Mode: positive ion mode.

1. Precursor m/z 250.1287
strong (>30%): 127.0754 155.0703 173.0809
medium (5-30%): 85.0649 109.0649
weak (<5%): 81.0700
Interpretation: C10H20NO6+; most likely C10H16O6 as [M+NH4]+. No structure assigned. Likely class: Carboxylic acids and derivatives. RT = 4.0 min.
Peak assignments: 81.0700 = C6H9+ | 85.0649 = C5H9O+ | 109.0649 = C7H9O+ | 127.0754 = C7H11O2+ | 155.0703 = C8H11O3+ | 173.0809 = C8H13O4+
Possible structures for C10H16O6 [M+NH4]+ (probability): 0.10 4-acetyloxyoctanedioic acid, CC(=O)OC(CCCC(=O)O)CCC(=O)O | 0.90 none of these

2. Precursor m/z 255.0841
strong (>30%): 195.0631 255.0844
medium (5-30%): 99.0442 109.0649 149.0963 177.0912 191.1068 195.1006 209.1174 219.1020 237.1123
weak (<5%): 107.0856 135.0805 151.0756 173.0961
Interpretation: The ion is C10H16NaO6+. RT = 4.1 min.
Peak assignments: 99.0442 = C5H7O2+ | 107.0856 = C8H11+ | 109.0649 = C7H9O+ | 135.0805 = C9H11O+ | 151.0756 = C9H11O2+ | 195.0631 = C8H12NaO4+ | 255.0844 = C10H16NaO6+ precursor

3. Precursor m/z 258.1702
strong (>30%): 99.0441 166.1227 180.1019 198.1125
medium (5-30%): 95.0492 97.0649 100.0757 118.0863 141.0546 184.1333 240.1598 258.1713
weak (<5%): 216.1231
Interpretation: The ion is C13H24NO4+. RT = 3.6 min.
Peak assignments: 95.0492 = C6H7O+ | 97.0649 = C6H9O+ | 99.0441 = C5H7O2+ | 100.0757 = C5H10NO+ | 118.0863 = C5H12NO2+ | 141.0546 = C7H9O3+ | 166.1227 = C10H16NO+ | 180.1019 = C10H14NO2+ | 184.1333 = C10H18NO2+ | 198.1125 = C10H16NO3+ | 216.1231 = C10H18NO4+ | 240.1598 = C13H22NO3+ | 258.1713 = C13H24NO4+ precursor

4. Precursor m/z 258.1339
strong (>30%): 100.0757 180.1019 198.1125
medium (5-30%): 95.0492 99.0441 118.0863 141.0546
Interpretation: C12H20NO5+; most likely C12H19NO5 as [M+H]+. No structure assigned. RT = 3.5 min.
Peak assignments: 95.0492 = C6H7O+ | 99.0441 = C5H7O2+ | 100.0757 = C5H10NO+ | 118.0863 = C5H12NO2+ | 141.0546 = C7H9O3+ | 180.1019 = C10H14NO2+ | 198.1125 = C10H16NO3+

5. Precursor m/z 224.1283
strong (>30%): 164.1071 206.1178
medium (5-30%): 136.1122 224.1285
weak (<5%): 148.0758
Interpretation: The ion is C12H18NO3+. RT = 4.0 min.
Peak assignments: 136.1122 = C9H14N+ | 148.0758 = C9H10NO+ | 164.1071 = C10H14NO+ | 206.1178 = C12H16NO2+ | 224.1285 = C12H18NO3+ precursor

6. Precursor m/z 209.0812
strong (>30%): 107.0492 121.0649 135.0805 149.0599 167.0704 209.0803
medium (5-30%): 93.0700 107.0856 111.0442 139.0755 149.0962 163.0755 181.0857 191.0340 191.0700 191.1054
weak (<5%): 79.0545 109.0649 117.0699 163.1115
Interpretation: The ion is C11H13O4+. RT = 3.3 min.
Peak assignments: 79.0545 = C6H7+ | 93.0700 = C7H9+ | 107.0492 = C7H7O+ | 107.0856 = C8H11+ | 109.0649 = C7H9O+ | 111.0442 = C6H7O2+ | 117.0699 = C9H9+ | 121.0649 = C8H9O+ | 135.0805 = C9H11O+ | 139.0755 = C8H11O2+ | 149.0599 = C9H9O2+ | 163.0755 = C10H11O2+ | 167.0704 = C9H11O3+ | 181.0857 = C10H13O3+ | 191.0700 = C11H11O3+ | 209.0803 = C11H13O4+ precursor

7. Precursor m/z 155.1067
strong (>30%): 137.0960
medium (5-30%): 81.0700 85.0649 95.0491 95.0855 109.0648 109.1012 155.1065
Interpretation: The ion is C9H15O2+. RT = 4.1 min.
Peak assignments: 81.0700 = C6H9+ | 85.0649 = C5H9O+ | 95.0491 = C6H7O+ | 95.0855 = C7H11+ | 109.0648 = C7H9O+ | 109.1012 = C8H13+ | 137.0960 = C9H13O+ | 155.1065 = C9H15O2+ precursor

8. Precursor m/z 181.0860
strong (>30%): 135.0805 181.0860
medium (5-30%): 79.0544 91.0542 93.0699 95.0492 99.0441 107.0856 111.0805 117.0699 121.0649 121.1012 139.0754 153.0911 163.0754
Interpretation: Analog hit: 3,4-dihydroxyphenylglycol | OCC(O)c1ccc(O)c(O)c1 | [M+H-H2O]+ | delta +28.0313 | +C2H4. That gives C10H13O3+. The link is tentative. RT = 3.8 min.
Peak assignments: 79.0544 = C6H7+ | 93.0699 = C7H9+ | 95.0492 = C6H7O+ | 107.0856 = C8H11+ | 111.0805 = C7H11O+ | 121.0649 = C8H9O+ | 135.0805 = C9H11O+ | 139.0754 = C8H11O2+ | 153.0911 = C9H13O2+ | 163.0754 = C10H11O2+ | 181.0860 = C10H13O3+ precursor

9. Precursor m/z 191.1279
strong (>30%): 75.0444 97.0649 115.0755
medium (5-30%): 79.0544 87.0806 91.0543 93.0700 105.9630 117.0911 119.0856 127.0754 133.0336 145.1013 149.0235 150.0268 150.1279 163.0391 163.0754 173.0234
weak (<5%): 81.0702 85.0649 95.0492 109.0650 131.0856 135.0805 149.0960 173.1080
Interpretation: The ion is C9H19O4+. RT = 3.2 min.
Peak assignments: 75.0444 = C3H7O2+ | 79.0544 = C6H7+ | 81.0702 = C6H9+ | 85.0649 = C5H9O+ | 87.0806 = C5H11O+ | 91.0543 = C7H7+ | 93.0700 = C7H9+ | 95.0492 = C6H7O+ | 97.0649 = C6H9O+ | 109.0650 = C7H9O+ | 115.0755 = C6H11O2+ | 117.0911 = C6H13O2+ | 119.0856 = C9H11+ | 127.0754 = C7H11O2+

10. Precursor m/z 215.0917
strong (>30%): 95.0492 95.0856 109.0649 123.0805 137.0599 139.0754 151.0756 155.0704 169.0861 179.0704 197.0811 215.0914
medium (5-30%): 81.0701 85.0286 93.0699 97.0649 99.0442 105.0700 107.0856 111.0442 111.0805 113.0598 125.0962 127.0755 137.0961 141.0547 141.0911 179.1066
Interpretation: The ion is C10H15O5+. RT = 3.7 min.
Peak assignments: 81.0701 = C6H9+ | 85.0286 = C4H5O2+ | 93.0699 = C7H9+ | 95.0492 = C6H7O+ | 95.0856 = C7H11+ | 97.0649 = C6H9O+ | 99.0442 = C5H7O2+ | 105.0700 = C8H9+ | 107.0856 = C8H11+ | 109.0649 = C7H9O+ | 111.0442 = C6H7O2+ | 111.0805 = C7H11O+ | 113.0598 = C6H9O2+ | 125.0962 = C8H13O+ | 127.0755 = C7H11O2+ | 137.0599 = C8H9O2+ | 137.0961 = C9H13O+ | 139.0754 = C8H11O2+ | 141.0547 = C7H9O3+ | 141.0911 = C8H13O2+ | 151.0756 = C9H11O2+ | 155.0704 = C8H11O3+ | 169.0861 = C9H13O3+ | 179.0704 = C10H11O3+ | 197.0811 = C10H13O4+ | 215.0914 = C10H15O5+ precursor

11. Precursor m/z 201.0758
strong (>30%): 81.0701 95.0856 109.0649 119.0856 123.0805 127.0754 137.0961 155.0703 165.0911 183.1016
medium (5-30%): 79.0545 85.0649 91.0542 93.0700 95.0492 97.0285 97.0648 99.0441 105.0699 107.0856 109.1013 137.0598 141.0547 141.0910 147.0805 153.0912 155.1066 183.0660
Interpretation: The ion is C9H13O5+. RT = 3.2 min.
Peak assignments: 79.0545 = C6H7+ | 81.0701 = C6H9+ | 85.0649 = C5H9O+ | 91.0542 = C7H7+ | 93.0700 = C7H9+ | 95.0492 = C6H7O+ | 95.0856 = C7H11+ | 97.0285 = C5H5O2+ | 97.0648 = C6H9O+ | 99.0441 = C5H7O2+ | 105.0699 = C8H9+ | 109.0649 = C7H9O+ | 127.0754 = C7H11O2+ | 137.0598 = C8H9O2+ | 141.0547 = C7H9O3+ | 155.0703 = C8H11O3+ | 183.0660 = C9H11O4+

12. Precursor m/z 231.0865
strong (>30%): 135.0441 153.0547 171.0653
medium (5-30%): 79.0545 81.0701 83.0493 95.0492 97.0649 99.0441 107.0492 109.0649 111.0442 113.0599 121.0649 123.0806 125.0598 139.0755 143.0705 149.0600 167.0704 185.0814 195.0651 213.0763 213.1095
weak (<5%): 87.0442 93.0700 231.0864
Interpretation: C10H15O6+; most likely C10H14O6 as [M+H]+. No structure assigned. RT = 3.2 min.
Peak assignments: 79.0545 = C6H7+ | 81.0701 = C6H9+ | 83.0493 = C5H7O+ | 87.0442 = C4H7O2+ | 93.0700 = C7H9+ | 95.0492 = C6H7O+ | 97.0649 = C6H9O+ | 99.0441 = C5H7O2+ | 107.0492 = C7H7O+ | 109.0649 = C7H9O+ | 111.0442 = C6H7O2+ | 113.0599 = C6H9O2+ | 121.0649 = C8H9O+ | 125.0598 = C7H9O2+ | 135.0441 = C8H7O2+ | 139.0755 = C8H11O2+ | 143.0705 = C7H11O3+ | 149.0600 = C9H9O2+ | 153.0547 = C8H9O3+ | 167.0704 = C9H11O3+ | 171.0653 = C8H11O4+ | 185.0814 = C9H13O4+ | 195.0651 = C10H11O4+ | 213.0763 = C10H13O5+ | 231.0864 = C10H15O6+ precursor

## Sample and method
Source given for the study: environmental samples
MS platform: Q Exactive
Sample: material: aerosol filter extract
Data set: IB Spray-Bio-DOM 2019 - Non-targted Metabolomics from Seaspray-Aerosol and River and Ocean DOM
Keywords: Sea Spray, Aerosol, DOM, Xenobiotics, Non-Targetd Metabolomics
